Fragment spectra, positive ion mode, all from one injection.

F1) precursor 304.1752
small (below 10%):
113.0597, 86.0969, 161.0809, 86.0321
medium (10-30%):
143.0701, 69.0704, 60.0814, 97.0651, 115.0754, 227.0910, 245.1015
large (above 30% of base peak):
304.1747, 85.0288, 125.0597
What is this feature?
[M+H]+ of CAR 7:1;O2, C14H25NO6 (rule-based lipid annotation). Only the carbons, unsaturation and extra oxygens of the chain are known. RT 0.7 min.
Peaks: 60.0814 C3H10N+; 69.0704 C5H9+; 85.0288 C4H5O2+; 86.0969 C5H12N+; 97.0651 C6H9O+; 113.0597 C6H9O2+; 115.0754 C6H11O2+; 125.0597 C7H9O2+; 143.0701 C7H11O3+; 161.0809 C7H13O4+; 227.0910 C11H15O5+; 245.1015 C11H17O6+; 304.1747 precursor

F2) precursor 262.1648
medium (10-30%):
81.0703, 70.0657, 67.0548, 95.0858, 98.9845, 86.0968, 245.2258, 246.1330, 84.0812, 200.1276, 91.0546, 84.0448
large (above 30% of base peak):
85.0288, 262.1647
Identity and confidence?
[M+H]+ of CAR 5:0;O, C12H23NO5 (rule-based lipid annotation). RT 0.6 min.
Peaks: 67.0548 C5H7+; 70.0657 C4H8N+; 81.0703 C6H9+; 84.0448 C4H6NO+; 84.0812 C5H10N+; 85.0288 C4H5O2+; 86.0968 C5H12N+; 91.0546 C7H7+; 95.0858 C7H11+; 200.1276 C10H18NO3+; 246.1330 C11H20NO5+; 262.1647 precursor

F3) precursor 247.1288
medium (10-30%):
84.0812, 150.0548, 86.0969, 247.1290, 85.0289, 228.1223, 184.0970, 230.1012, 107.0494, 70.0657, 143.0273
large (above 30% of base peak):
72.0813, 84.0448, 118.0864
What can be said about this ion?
C10H19N2O5+; most likely C10H18N2O5 as [M+H]+. No structure assigned. Likely class: Carboxylic acids and derivatives. (p = 0.93). RT 0.7 min.
Ranked candidates for C10H18N2O5 [M+H]+: 0.36 gamma-glutamylvaline, CC(C)C(NC(=O)CCC(N)C(=O)O)C(=O)O; 0.10 2-amino-5-[[(1S)-1-carboxybutyl]amino]-5-oxopentanoic acid, CCCC(NC(=O)CCC(N)C(=O)O)C(=O)O; 0.54 none of these
Peaks: 70.0657 C4H8N+; 72.0813 C4H10N+; 84.0448 C4H6NO+; 84.0812 C5H10N+; 85.0289 C4H5O2+; 86.0969 C5H12N+; 107.0494 C7H7O+; 118.0864 C5H12NO2+; 150.0548 C8H8NO2+; 184.0970 C9H14NO3+; 247.1290 precursor

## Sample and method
Sample origin: Mus musculus
Instrument: Q Exactive Plus
Material: liver
Method: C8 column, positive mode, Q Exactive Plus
Treatment: infected, benznidazole
Time: 17 days after infection
Strain: C3H/HeJ
Health: acute Chagas disease
Data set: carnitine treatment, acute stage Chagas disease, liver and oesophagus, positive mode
